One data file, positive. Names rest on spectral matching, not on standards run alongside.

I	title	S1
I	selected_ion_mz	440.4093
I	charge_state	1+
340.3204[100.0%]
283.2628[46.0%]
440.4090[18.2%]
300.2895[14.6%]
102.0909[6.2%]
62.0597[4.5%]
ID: C27H54NO3+; most likely C27H53NO3 as [M+H]+. No structure assigned. Likely class: Fatty Acyls. RT = 1067 s.
Fragment ions: 62.0597 C2H8NO+; 102.0909 C5H12NO+; 283.2628 C18H35O2+; 300.2895 C18H38NO2+; 340.3204 C21H42NO2+; 440.4090 C27H54NO3+ (precursor)
Structure candidates for C27H53NO3 [M+H]+, most likely first: CCCCCCCCCCCCCCCC(=O)OCCN1C(C)(C)CC(O)CC1(C)C (in silico), p=0.20; not listed, p=0.80

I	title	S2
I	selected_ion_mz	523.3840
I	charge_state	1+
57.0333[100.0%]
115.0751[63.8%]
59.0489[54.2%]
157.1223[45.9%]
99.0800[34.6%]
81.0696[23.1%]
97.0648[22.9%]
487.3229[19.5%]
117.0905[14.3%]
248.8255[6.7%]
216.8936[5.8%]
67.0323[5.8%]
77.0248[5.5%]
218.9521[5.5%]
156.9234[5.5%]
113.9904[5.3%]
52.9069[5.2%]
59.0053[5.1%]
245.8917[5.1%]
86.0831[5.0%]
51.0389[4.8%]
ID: C27H55O9+; most likely C27H54O9 as [M+H]+. No structure assigned. Likely class: Organooxygen compounds. RT = 1072 s.
Fragment ions: 57.0333 C3H5O+; 59.0489 C3H7O+; 81.0696 C6H9+; 97.0648 C6H9O+; 99.0800 C6H11O+; 115.0751 C6H11O2+; 117.0905 C6H13O2+; 157.1223 C9H17O2+
Structure candidates, most likely first: PPG (9), CC(O)COC(C)COC(C)COC(C)COC(C)COC(C)COC(C)COC(C)COC(C)CO as [M+H-H2O]+, p=0.16; C=CCOCC(C)OCC(C)OCC(C)OCC(C)OCC(C)OCC(C)OCC(C)OCC(C)O as [M+H]+ (in silico), p=0.14; C=CCOC(C)COC(C)COC(C)COC(C)COC(C)COC(C)COC(C)COC(C)CO as [M+H]+ (in silico), p=0.03; not listed, p=0.67

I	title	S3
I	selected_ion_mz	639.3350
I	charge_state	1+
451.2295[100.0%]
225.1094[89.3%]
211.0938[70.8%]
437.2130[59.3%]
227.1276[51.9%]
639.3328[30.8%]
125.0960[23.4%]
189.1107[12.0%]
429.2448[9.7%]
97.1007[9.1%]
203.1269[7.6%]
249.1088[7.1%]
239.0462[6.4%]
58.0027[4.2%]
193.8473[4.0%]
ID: C31H52NaO12+; most likely C31H52O12 as [M+Na]+. No structure assigned. Likely class: Glycerolipids. RT = 1102 s.
Fragment ions: 97.1007 C7H13+; 125.0960 C8H13O+; 203.1269 C10H19O4+; 211.0938 C9H16NaO4+; 225.1094 C10H18NaO4+; 227.1276 C12H19O4+; 249.1088 C12H18NaO4+; 429.2448 C20H38NaO8+; 437.2130 C21H34NaO8+; 451.2295 C22H36NaO8+; 639.3328 C31H52NaO12+ (precursor)

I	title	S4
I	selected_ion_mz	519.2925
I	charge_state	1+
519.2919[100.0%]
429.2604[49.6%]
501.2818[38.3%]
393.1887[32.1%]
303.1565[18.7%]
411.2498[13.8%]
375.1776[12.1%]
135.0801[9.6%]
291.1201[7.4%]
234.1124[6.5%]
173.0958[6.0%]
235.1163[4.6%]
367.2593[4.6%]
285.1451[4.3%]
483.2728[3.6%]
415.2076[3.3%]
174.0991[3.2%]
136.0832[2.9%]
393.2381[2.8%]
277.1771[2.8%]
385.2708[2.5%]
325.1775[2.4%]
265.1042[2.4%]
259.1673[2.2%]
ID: C27H44NaO8+; most likely C27H44O8 as [M+Na]+. No structure assigned. RT = 1102 s.
Fragment ions: 135.0801 C9H11O+; 173.0958 C12H13O+; 235.1163 C10H19O6+; 259.1673 C15H24NaO2+; 265.1042 C12H18NaO5+; 277.1771 C15H26NaO3+; 285.1451 C16H22NaO3+; 291.1201 C14H20NaO5+; 303.1565 C16H24NaO4+; 325.1775 C19H26NaO3+; 367.2593 C23H36NaO2+; 375.1776 C19H28NaO6+; 385.2708 C23H38NaO3+; 411.2498 C24H36NaO4+; 415.2076 C22H32NaO6+; 429.2604 C24H38NaO5+ (C3H6O3 lost); 501.2818 C27H42NaO7+ (H2O lost); 519.2919 C27H44NaO8+ (precursor)

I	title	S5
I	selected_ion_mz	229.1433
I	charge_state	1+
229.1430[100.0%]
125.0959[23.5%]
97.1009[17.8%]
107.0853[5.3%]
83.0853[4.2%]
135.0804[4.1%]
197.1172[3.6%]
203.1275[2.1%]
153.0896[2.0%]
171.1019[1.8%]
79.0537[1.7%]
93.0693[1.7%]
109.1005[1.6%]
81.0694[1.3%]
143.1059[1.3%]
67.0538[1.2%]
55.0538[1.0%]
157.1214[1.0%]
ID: Composition C12H21O4+; not identified further. RT = 1111 s.
Fragment ions: 55.0538 C4H7+; 67.0538 C5H7+; 79.0537 C6H7+; 81.0694 C6H9+; 83.0853 C6H11+; 93.0693 C7H9+; 97.1009 C7H13+; 107.0853 C8H11+; 109.1005 C8H13+; 125.0959 C8H13O+; 135.0804 C9H11O+ (C3H10O3 lost); 143.1059 C8H15O2+ (C4H6O2 lost); 157.1214 C9H17O2+ (C3H4O2 lost); 171.1019 C9H15O3+ (C3H6O lost); 197.1172 C11H17O3+ (CH4O lost); 203.1275 C10H19O4+ (C2H2 lost); 229.1430 C12H21O4+ (precursor)

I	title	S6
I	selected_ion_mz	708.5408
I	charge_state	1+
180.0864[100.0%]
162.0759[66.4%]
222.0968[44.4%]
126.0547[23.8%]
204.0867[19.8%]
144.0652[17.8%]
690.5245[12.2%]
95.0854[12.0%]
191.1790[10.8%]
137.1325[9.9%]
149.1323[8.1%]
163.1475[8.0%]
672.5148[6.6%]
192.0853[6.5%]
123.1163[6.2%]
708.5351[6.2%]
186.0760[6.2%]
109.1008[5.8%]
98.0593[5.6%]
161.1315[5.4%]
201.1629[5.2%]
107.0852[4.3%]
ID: C41H73NO8, [M+H]+: Bacteriohopanetetrol carbapseudopentose ether or an isomer (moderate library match). CC(CCC(O)C(O)C(O)COC1C(N)C(O)C(O)C1(O)CO)C1CCC2(C)C1CCC1(C)C2CCC2C3(C)CCCC(C)(C)C3CCC21C. RT = 1118 s.
Fragment ions: 95.0854 C7H11+; 109.1008 C8H13+; 123.1163 C9H15+; 126.0547 C6H8NO2+; 137.1325 C10H17+; 144.0652 C6H10NO3+; 149.1323 C11H17+; 162.0759 C6H12NO4+; 163.1475 C12H19+; 180.0864 C6H14NO5+; 191.1790 C14H23+; 204.0867 C8H14NO5+; 222.0968 C8H16NO6+; 708.5351 C41H74NO8+ (precursor)

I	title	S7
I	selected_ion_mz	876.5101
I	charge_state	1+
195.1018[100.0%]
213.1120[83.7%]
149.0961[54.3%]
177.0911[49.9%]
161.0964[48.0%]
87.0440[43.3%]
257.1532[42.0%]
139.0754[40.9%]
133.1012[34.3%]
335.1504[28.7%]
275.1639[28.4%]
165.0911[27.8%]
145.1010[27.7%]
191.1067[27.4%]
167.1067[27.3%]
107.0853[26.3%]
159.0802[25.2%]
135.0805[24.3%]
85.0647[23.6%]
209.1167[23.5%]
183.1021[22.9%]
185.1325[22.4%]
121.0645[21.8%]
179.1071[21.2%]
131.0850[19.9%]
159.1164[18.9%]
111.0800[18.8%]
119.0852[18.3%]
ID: Composition C47H74NO14+; not identified further. RT = 1122 s.
Fragment ions: 85.0647 C5H9O+; 87.0440 C4H7O2+; 107.0853 C8H11+; 111.0800 C7H11O+; 119.0852 C9H11+; 121.0645 C8H9O+; 131.0850 C10H11+; 133.1012 C10H13+; 135.0805 C9H11O+; 139.0754 C8H11O2+; 145.1010 C11H13+; 149.0961 C10H13O+; 159.0802 C11H11O+; 159.1164 C12H15+; 161.0964 C11H13O+; 165.0911 C10H13O2+; 167.1067 C10H15O2+; 177.0911 C11H13O2+; 179.1071 C11H15O2+; 183.1021 C10H15O3+; 185.1325 C14H17+; 191.1067 C12H15O2+; 195.1018 C11H15O3+; 209.1167 C12H17O3+; 213.1120 C11H17O4+; 257.1532 C17H21O2+; 275.1639 C17H23O3+; 335.1504 C21H21NO3+•

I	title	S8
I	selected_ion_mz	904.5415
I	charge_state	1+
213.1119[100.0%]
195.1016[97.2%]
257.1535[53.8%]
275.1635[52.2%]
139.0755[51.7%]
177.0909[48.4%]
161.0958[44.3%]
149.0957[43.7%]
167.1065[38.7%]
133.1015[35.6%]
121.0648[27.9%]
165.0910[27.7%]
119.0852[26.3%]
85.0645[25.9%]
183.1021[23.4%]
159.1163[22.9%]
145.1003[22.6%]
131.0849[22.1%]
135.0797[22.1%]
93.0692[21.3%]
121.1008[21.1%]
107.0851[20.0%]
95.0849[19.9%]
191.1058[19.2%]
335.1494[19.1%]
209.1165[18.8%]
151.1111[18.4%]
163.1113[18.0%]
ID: C49H78NO14+; most likely C49H74O14 as [M+NH4]+. No structure assigned. RT = 1123 s.
Fragment ions: 85.0645 C5H9O+; 93.0692 C7H9+; 95.0849 C7H11+; 107.0851 C8H11+; 119.0852 C9H11+; 121.0648 C8H9O+; 121.1008 C9H13+; 131.0849 C10H11+; 133.1015 C10H13+; 135.0797 C9H11O+; 139.0755 C8H11O2+; 145.1003 C11H13+; 149.0957 C10H13O+; 151.1111 C10H15O+; 159.1163 C12H15+; 161.0958 C11H13O+; 163.1113 C11H15O+; 165.0910 C10H13O2+; 167.1065 C10H15O2+; 177.0909 C11H13O2+; 183.1021 C10H15O3+; 191.1058 C12H15O2+; 195.1016 C11H15O3+; 209.1165 C12H17O3+; 213.1119 C11H17O4+; 257.1535 C17H21O2+; 275.1635 C17H23O3+; 335.1494 C18H23O6+

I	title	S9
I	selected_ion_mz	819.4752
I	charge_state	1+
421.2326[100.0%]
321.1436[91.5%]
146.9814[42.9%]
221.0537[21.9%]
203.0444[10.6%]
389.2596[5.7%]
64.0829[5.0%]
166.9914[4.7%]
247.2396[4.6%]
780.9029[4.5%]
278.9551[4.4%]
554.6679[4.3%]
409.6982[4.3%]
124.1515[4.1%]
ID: Composition C36H78NaO14P2+; not identified further. Likely class: Organic phosphoric acids and derivatives. RT = 1132 s.
Fragment ions: 221.0537 C6H15NaO5P+; 321.1436 C12H27NaO6P+; 421.2326 C18H39NaO7P+

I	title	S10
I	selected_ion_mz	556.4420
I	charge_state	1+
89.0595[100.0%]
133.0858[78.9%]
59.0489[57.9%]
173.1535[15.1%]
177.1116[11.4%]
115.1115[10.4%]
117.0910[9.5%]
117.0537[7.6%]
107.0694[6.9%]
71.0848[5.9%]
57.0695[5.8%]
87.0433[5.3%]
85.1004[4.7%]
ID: C28H62NO9+; most likely C28H58O9 as [M+NH4]+. No structure assigned. Likely class: Organooxygen compounds. RT = 1148 s.
Fragment ions: 57.0695 C4H9+; 59.0489 C3H7O+; 71.0848 C5H11+; 85.1004 C6H13+; 87.0433 C4H7O2+; 89.0595 C4H9O2+; 107.0694 C4H11O3+; 115.1115 C7H15O+; 117.0537 C5H9O3+; 117.0910 C6H13O2+; 133.0858 C6H13O3+; 173.1535 C10H21O2+; 177.1116 C8H17O4+
Structure candidates for C28H58O9 [M+NH4]+, most likely first: CCCCOCC(C)OCC(C)OCC(C)OCC(C)OCC(C)OCC(C)OCC(C)OCC(C)O, p=0.49; CCCCOC(C)COC(C)COC(C)COC(C)COC(C)COC(C)COC(C)COC(C)CO, p=0.08; not listed, p=0.43

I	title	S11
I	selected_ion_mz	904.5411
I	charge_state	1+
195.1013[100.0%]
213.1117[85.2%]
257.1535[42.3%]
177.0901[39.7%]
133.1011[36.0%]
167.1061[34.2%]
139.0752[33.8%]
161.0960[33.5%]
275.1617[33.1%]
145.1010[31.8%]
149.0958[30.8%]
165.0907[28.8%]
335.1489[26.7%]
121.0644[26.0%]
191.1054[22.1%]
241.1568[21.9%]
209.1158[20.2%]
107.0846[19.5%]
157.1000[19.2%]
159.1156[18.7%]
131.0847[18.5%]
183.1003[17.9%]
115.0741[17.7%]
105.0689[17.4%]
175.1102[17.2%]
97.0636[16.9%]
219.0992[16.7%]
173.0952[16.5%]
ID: C49H78NO14+; most likely C49H74O14 as [M+NH4]+. No structure assigned. RT = 1177 s.
Fragment ions: 105.0689 C8H9+; 107.0846 C8H11+; 121.0644 C8H9O+; 131.0847 C10H11+; 133.1011 C10H13+; 139.0752 C8H11O2+; 145.1010 C11H13+; 149.0958 C10H13O+; 157.1000 C12H13+; 159.1156 C12H15+; 161.0960 C11H13O+; 165.0907 C10H13O2+; 167.1061 C10H15O2+; 173.0952 C12H13O+; 177.0901 C11H13O2+; 183.1003 C10H15O3+; 191.1054 C12H15O2+; 195.1013 C11H15O3+; 213.1117 C11H17O4+; 257.1535 C17H21O2+; 335.1489 C18H23O6+

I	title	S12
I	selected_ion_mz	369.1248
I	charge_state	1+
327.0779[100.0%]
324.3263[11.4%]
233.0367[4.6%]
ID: C21H22O4P+; most likely C21H21O4P as [M+H]+. No structure assigned. Likely class: Organic phosphoric acids and derivatives. RT = 1186 s.
Fragment ions: 233.0367 C12H10O3P+; 327.0779 C18H16O4P+ (C3H6 lost)
Structure candidates for C21H21O4P [M+H]+, most likely first: 2-Isopropylphenyl diphenyl phosphate, CC(C)c1ccccc1OP(=O)(Oc1ccccc1)Oc1ccccc1, p=0.30; diphenyl (4-propan-2-ylphenyl) phosphate, CC(C)c1ccc(OP(=O)(Oc2ccccc2)Oc2ccccc2)cc1, p=0.19; diphenyl (3-propan-2-ylphenyl) phosphate, CC(C)c1cccc(OP(=O)(Oc2ccccc2)Oc2ccccc2)c1, p=0.03; not listed, p=0.48

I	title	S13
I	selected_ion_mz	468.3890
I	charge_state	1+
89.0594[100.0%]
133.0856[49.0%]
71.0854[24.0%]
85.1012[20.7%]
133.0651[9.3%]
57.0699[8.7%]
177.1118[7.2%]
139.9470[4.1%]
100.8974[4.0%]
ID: C24H54NO7+; most likely C24H50O7 as [M+NH4]+. No structure assigned. RT = 1188 s.
Fragment ions: 57.0699 C4H9+; 71.0854 C5H11+; 85.1012 C6H13+; 133.0651 C9H9O+
Structure candidates for C24H50O7 [M+NH4]+, most likely first: Hexaethylene glycol monododecyl ether, CCCCCCCCCCCCOCCOCCOCCOCCOCCOCCO, p=0.56; not listed, p=0.44

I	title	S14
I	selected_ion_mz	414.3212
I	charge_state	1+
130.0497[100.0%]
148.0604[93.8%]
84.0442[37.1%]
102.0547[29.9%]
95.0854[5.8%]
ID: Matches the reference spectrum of Glu-C18:0. Formula C23H43NO5, ion [M+H]+, structure CCCCCCCCCCCCCCCCCC(=O)NC(CCC(=O)O)C(=O)O. Chain isomers are possible. RT = 1228 s.
Fragment ions: 84.0442 C4H6NO+; 95.0854 C7H11+; 102.0547 C4H8NO2+; 130.0497 C5H8NO3+; 148.0604 C5H10NO4+

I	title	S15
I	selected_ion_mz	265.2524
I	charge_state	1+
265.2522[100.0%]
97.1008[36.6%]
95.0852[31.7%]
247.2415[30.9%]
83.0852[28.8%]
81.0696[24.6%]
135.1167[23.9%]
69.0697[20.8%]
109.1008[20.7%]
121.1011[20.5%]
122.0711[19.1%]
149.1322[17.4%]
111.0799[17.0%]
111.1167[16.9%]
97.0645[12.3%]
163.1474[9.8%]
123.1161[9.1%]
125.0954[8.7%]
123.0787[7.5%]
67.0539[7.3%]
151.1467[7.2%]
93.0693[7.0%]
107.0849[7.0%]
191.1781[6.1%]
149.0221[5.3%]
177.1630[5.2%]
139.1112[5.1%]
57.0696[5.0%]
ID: Composition C18H33O+; not identified further. Likely class: Fatty Acyls. RT = 1240 s.
Fragment ions: 57.0696 C4H9+; 67.0539 C5H7+; 69.0697 C5H9+; 81.0696 C6H9+; 83.0852 C6H11+; 93.0693 C7H9+; 95.0852 C7H11+; 97.0645 C6H9O+; 97.1008 C7H13+; 107.0849 C8H11+; 109.1008 C8H13+; 111.0799 C7H11O+; 111.1167 C8H15+; 121.1011 C9H13+; 123.1161 C9H15+; 125.0954 C8H13O+; 135.1167 C10H15+; 139.1112 C9H15O+; 149.1322 C11H17+; 163.1474 C12H19+; 177.1630 C13H21+ (C5H12O lost); 191.1781 C14H23+ (C4H10O lost); 247.2415 C18H31+ (H2O lost); 265.2522 C18H33O+ (precursor)

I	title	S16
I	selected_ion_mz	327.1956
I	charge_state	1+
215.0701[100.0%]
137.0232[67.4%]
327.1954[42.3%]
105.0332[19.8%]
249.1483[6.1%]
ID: Composition C21H27O3+; not identified further. Likely class: Benzene and substituted derivatives. RT = 1290 s.
Fragment ions: 105.0332 C7H5O+; 137.0232 C7H5O3+; 215.0701 C13H11O3+; 249.1483 C15H21O3+ (C6H6 lost); 327.1954 C21H27O3+ (precursor)

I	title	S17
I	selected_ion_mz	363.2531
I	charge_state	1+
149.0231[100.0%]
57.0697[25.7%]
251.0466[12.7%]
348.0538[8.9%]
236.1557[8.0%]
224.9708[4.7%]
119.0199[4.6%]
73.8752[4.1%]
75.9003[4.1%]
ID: Composition C22H35O4+; not identified further. Likely class: Benzene and substituted derivatives. RT = 1293 s.
Fragment ions: 57.0697 C4H9+; 149.0231 C8H5O3+
Structure candidates for C22H34O4 [M+H]+, most likely first: Diisoheptyl phthalate, CC(C)CCCCOC(=O)c1ccccc1C(=O)OCCCCC(C)C, p=0.24; Diheptyl phthalate, CCCCCCCOC(=O)c1ccccc1C(=O)OCCCCCCC, p=0.15; not listed, p=0.61

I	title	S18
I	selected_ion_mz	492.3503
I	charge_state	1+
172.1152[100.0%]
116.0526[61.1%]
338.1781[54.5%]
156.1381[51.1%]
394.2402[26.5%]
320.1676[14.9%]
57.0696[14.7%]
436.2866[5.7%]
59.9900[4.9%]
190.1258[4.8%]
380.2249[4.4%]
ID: Composition C29H50NO3S+; not identified further. RT = 1334 s.
Fragment ions: 57.0696 C4H9+; 59.9900 CH2NS+; 116.0526 C5H10NS+; 156.1381 C9H18NO+; 172.1152 C9H18NS+; 190.1258 C9H20NOS+; 320.1676 C18H26NO2S+; 338.1781 C18H28NO3S+; 380.2249 C21H34NO3S+; 394.2402 C22H36NO3S+ (C7H14 lost); 436.2866 C25H42NO3S+ (C4H8 lost)

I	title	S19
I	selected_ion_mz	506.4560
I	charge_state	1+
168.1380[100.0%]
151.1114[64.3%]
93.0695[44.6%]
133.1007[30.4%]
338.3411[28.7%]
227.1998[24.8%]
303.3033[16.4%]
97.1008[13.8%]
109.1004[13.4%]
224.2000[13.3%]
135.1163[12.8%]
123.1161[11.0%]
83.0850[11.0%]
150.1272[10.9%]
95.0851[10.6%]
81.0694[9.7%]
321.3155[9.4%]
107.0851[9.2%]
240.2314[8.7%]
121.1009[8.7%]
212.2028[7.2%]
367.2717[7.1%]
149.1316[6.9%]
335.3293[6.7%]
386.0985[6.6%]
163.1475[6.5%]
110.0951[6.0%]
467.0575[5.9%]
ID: Composition C32H60NO3+; not identified further. RT = 1349 s.
Fragment ions: 81.0694 C6H9+; 83.0850 C6H11+; 93.0695 C7H9+; 95.0851 C7H11+; 97.1008 C7H13+; 107.0851 C8H11+; 109.1004 C8H13+; 121.1009 C9H13+; 123.1161 C9H15+; 133.1007 C10H13+; 135.1163 C10H15+; 149.1316 C11H17+; 150.1272 C10H16N+; 151.1114 C10H15O+; 163.1475 C12H19+; 168.1380 C10H18NO+; 224.2000 C14H26NO+; 227.1998 C14H27O2+; 240.2314 C15H30NO+; 303.3033 C22H39+; 321.3155 C22H41O+; 335.3293 C23H43O+; 338.3411 C22H44NO+

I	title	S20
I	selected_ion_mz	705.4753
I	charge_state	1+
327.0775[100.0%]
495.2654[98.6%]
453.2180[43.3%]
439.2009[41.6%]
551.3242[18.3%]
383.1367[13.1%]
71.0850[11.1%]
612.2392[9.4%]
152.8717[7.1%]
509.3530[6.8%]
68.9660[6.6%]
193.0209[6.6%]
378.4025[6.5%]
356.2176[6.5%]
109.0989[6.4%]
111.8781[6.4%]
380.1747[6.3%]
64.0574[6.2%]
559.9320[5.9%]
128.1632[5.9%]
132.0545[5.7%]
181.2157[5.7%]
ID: Not annotated. RT = 1411 s

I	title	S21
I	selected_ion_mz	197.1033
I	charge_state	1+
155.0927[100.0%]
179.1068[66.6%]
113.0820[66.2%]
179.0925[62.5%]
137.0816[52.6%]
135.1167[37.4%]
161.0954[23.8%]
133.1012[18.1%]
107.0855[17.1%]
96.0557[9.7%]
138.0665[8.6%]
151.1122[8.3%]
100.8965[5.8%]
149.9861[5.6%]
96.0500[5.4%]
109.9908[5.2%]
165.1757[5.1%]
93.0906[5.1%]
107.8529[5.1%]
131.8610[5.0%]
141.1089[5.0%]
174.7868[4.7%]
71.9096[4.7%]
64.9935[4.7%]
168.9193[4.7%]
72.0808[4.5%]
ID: C8H13N4O2+; most likely C8H12N4O2 as [M+H]+. No structure assigned. RT = 1527 s.
Fragment ions: 72.0808 C4H10N+; 96.0557 C4H6N3+; 113.0820 C4H9N4+ (C4H4O2 lost); 137.0816 C6H9N4+ (C2H4O2 lost); 138.0665 C6H8N3O+ (C2H5NO lost); 155.0927 C6H11N4O+ (C2H2O lost); 179.0925 C8H11N4O+ (H2O lost)

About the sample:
Source given for the study: environmental samples
MS platform: Q Exactive
Preparation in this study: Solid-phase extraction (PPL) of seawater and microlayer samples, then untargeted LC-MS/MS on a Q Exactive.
Extract: solid-phase extraction (PPL)
Material: sea surface microlayer
Setting: seaspray mesocosm
Study: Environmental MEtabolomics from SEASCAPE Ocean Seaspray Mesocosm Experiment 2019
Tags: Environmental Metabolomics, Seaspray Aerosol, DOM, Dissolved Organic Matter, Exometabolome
